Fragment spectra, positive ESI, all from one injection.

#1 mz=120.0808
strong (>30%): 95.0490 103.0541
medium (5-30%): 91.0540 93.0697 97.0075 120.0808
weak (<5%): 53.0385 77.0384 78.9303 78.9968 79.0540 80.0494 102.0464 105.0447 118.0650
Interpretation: Ion formula C8H10N+; adduct and structure open. Observed at 1.9 min.
Fragment ions: 91.0540 C7H7+ (CH3N lost) | 93.0697 C7H9+ (HCN lost) | 103.0541 C8H7+ (NH3 lost) | 120.0808 C8H10N+ (precursor)

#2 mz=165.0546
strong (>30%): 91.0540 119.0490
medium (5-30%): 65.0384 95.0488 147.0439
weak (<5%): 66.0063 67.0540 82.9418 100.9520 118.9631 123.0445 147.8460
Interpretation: Ion formula C9H9O3+; adduct and structure open. Class: Cinnamic acids and derivatives. Observed at 2.2 min.
Fragment ions: 65.0384 C5H5+ | 91.0540 C7H7+ (C2H2O3 lost) | 95.0488 C6H7O+ (C3H2O2 lost) | 119.0490 C8H7O+ (CH2O2 lost) | 147.0439 C9H7O2+ (H2O lost)

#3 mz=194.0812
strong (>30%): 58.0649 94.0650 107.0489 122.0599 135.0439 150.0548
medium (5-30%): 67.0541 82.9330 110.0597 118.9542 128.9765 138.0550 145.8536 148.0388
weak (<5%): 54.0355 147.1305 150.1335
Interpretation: Ion formula C10H12NO3+; adduct and structure open. Observed at 3.0 min.
Fragment ions: 58.0649 C3H8N+ | 67.0541 C5H7+ | 94.0650 C6H8N+ | 107.0489 C7H7O+ (C3H5NO2 lost) | 110.0597 C6H8NO+ (C4H4O2 lost) | 122.0599 C7H8NO+ (C3H4O2 lost) | 135.0439 C8H7O2+ (C2H5NO lost) | 138.0550 C7H8NO2+ (C3H4O lost) | 148.0388 C8H6NO2+ (C2H6O lost) | 150.0548 C8H8NO2+ (C2H4O lost)

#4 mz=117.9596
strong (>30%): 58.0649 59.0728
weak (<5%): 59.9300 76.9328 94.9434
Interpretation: Unknown. Observed at 3.3 min.

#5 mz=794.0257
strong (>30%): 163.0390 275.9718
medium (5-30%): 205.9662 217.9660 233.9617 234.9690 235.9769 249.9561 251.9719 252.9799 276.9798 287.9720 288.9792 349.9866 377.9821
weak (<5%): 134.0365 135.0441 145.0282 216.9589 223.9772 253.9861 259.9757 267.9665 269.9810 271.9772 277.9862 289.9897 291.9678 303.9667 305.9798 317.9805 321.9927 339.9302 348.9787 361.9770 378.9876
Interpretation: Unknown. Observed at 2.5 min.

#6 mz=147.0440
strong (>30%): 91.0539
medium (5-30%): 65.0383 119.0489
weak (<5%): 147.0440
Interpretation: Ion formula C9H7O2+; adduct and structure open. Observed at 2.2 min.
Fragment ions: 65.0383 C5H5+ (C4H2O2 lost) | 91.0539 C7H7+ (C2O2 lost) | 119.0489 C8H7O+ (CO lost) | 147.0440 C9H7O2+ (precursor)

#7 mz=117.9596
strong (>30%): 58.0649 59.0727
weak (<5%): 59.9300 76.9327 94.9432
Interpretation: No confident match or formula. Observed at 3.0 min.

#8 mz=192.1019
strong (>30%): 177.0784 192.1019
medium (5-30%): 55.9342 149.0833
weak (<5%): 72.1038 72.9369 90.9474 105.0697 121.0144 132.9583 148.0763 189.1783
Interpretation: Ion formula C11H14NO2+; adduct and structure open. Observed at 2.4 min.
Fragment ions: 148.0763 C9H10NO+ (C2H4O lost) | 149.0833 C9H11NO+• | 177.0784 C10H11NO2+• | 192.1019 C11H14NO2+ (precursor)

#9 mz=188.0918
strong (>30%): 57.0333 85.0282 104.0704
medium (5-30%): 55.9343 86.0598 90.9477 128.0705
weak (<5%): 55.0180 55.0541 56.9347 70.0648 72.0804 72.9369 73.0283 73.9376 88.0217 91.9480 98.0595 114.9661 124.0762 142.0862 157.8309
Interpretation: Ion formula C8H14NO4+; adduct and structure open. Observed at 1.7 min.
Fragment ions: 57.0333 C3H5O+ | 85.0282 C4H5O2+ | 86.0598 C4H8NO+ | 104.0704 C4H10NO2+ (C4H4O2 lost) | 128.0705 C6H10NO2+ (C2H4O2 lost)

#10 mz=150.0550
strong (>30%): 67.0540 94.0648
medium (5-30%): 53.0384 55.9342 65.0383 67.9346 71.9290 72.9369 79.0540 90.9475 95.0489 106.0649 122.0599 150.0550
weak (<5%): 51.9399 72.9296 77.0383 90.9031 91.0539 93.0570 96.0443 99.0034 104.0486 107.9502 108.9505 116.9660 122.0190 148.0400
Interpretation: Ion formula C8H8NO2+; adduct and structure open. Class: Pyridines and derivatives. Observed at 2.3 min.
Fragment ions: 53.0384 C4H5+ (C4H3NO2 lost) | 65.0383 C5H5+ (C3H3NO2 lost) | 67.0540 C5H7+ (C3HNO2 lost) | 79.0540 C6H7+ (C2HNO2 lost) | 94.0648 C6H8N+ (C2O2 lost) | 95.0489 C6H7O+ (C2HNO lost) | 106.0649 C7H8N+ (CO2 lost) | 122.0599 C7H8NO+ (CO lost) | 150.0550 C8H8NO2+ (precursor)

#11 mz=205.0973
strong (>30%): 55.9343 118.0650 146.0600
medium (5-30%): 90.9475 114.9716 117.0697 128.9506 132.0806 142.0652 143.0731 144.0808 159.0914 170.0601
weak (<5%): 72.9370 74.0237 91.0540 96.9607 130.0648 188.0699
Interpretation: Putatively Tryptophan (C11H12N2O2, [M+H]+): NC(Cc1c[nH]c2ccccc12)C(=O)O Isomers are not excluded. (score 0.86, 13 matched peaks). Observed at 2.8 min.
Fragment ions: 74.0237 C2H4NO2+ | 91.0540 C7H7+ | 117.0697 C9H9+ (C2H4N2O2 lost) | 118.0650 C8H8N+ (*c1c[nH]c2ccccc12) | 130.0648 C9H8N+ indolylmethyl (quinolinium) | 132.0806 C9H10N+ (*Cc1c[nH]c2ccccc12) | 142.0652 C10H8N+ (CH5NO2 lost) | 144.0808 C10H10N+ (CH3NO2 lost) | 146.0600 C9H8NO+ (C2H5NO lost) | 159.0914 C10H11N2+ tryptophan immonium | 170.0601 C11H8NO+ (H2O + NH3 lost) | 188.0699 C11H10NO2+ (NH3 lost)

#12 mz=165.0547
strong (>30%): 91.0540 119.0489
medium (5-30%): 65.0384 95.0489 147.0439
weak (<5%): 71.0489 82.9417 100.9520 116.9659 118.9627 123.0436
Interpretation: Ion formula C9H9O3+; adduct and structure open. Class: Cinnamic acids and derivatives. Observed at 3.1 min.
Fragment ions: 65.0384 C5H5+ | 91.0540 C7H7+ (C2H2O3 lost) | 95.0489 C6H7O+ (C3H2O2 lost) | 119.0489 C8H7O+ (CH2O2 lost) | 147.0439 C9H7O2+ (H2O lost)

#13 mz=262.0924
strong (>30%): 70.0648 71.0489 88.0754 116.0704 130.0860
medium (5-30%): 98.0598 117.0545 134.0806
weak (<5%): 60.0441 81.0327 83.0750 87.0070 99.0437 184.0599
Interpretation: Ion formula C10H16NO7+; adduct and structure open. Class: Carboxylic acids and derivatives. Observed at 1.7 min.
Fragment ions: 70.0648 C4H8N+ | 71.0489 C4H7O+ | 88.0754 C4H10NO+ | 98.0598 C5H8NO+ | 99.0437 C5H7O2+ | 116.0704 C5H10NO2+ | 117.0545 C5H9O3+ | 130.0860 C6H12NO2+ | 134.0806 C5H12NO3+

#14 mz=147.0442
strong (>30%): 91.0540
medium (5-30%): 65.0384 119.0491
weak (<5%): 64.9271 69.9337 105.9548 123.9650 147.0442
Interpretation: Ion formula C9H7O2+; adduct and structure open. Observed at 2.8 min.
Fragment ions: 65.0384 C5H5+ (C4H2O2 lost) | 91.0540 C7H7+ (C2O2 lost) | 119.0491 C8H7O+ (CO lost) | 147.0442 C9H7O2+ (precursor)

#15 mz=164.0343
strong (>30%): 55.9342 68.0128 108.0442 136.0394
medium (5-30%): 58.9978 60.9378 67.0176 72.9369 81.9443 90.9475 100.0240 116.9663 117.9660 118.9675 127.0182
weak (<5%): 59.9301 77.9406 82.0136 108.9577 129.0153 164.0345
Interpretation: Ion formula C8H6NO3+; adduct and structure open. Observed at 3.2 min.
Fragment ions: 67.0176 C4H3O+ (C4H3NO2 lost) | 68.0128 C3H2NO+ (C5H4O2 lost) | 108.0442 C6H6NO+ (C2O2 lost) | 136.0394 C7H6NO2+ (CO lost) | 164.0345 C8H6NO3+ (precursor)

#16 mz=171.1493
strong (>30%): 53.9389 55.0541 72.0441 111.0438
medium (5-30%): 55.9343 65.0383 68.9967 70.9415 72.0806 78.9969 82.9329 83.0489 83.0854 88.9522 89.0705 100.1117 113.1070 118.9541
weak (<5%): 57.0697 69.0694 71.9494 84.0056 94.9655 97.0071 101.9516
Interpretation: Ion C9H19N2O+, likely [M+H]+ of C9H18N2O; structure open. Observed at 2.1 min.
Fragment ions: 55.0541 C4H7+ | 65.0383 C5H5+ | 72.0441 C3H6NO+ (C6H13N lost) | 72.0806 C4H10N+ (C5H9NO lost) | 83.0489 C5H7O+ (C4H12N2 lost) | 83.0854 C6H11+ (C3H8N2O lost) | 89.0705 C3H9N2O+ (C6H10 lost) | 100.1117 C6H14N+ (C3H5NO lost) | 113.1070 C6H13N2+ (C3H6O lost)
Structure candidates for C9H18N2O [M+H]+, most likely first: 0.32 3-Cyclohexyl-1,1-dimethylurea, CN(C)C(=O)NC1CCCCC1 | 0.68 something else

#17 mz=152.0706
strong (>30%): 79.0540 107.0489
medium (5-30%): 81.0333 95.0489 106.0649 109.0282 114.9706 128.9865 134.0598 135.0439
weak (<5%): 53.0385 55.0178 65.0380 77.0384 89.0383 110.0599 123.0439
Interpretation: Ion formula C8H10NO2+; adduct and structure open. Class: Phenols. Observed at 2.1 min.
Fragment ions: 79.0540 C6H7+ (C2H3NO2 lost) | 81.0333 C5H5O+ (C3H5NO lost) | 95.0489 C6H7O+ (C2H3NO lost) | 106.0649 C7H8N+ (CH2O2 lost) | 107.0489 C7H7O+ (CH3NO lost) | 109.0282 C6H5O2+ (C2H5N lost) | 110.0599 C6H8NO+ (C2H2O lost) | 134.0598 C8H8NO+ (H2O lost) | 135.0439 C8H7O2+ (NH3 lost)
Structure candidates for C8H11NO3 [M+H-H2O]+, most likely first: 0.42 Norepinephrine, NCC(O)c1ccc(O)c(O)c1 | 0.03 2-(2-amino-1-hydroxyethyl)benzene-1,4-diol, NCC(O)c1cc(O)ccc1O | 0.55 something else

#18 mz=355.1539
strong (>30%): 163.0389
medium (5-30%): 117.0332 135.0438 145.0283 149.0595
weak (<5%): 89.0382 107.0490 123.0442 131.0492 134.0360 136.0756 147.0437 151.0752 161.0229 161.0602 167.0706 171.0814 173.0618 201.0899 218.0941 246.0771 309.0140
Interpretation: Ion C21H23O5+, likely [M+H]+ of C21H22O5; structure open. Observed at 2.5 min.
Fragment ions: 89.0382 C7H5+ | 117.0332 C8H5O+ | 135.0438 C8H7O2+ | 145.0283 C9H5O2+ | 149.0595 C9H9O2+ | 163.0389 C9H7O3+

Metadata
Organism or sample type: Piper
MS platform: Orbitrap ID-X
Preparation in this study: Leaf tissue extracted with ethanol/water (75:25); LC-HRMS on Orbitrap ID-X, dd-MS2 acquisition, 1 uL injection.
Extract: ethanol/water 75:25
Material: leaf
Method: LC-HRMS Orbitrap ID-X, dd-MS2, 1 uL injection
Study: Piper Plants LC-HRMS Screening
Repository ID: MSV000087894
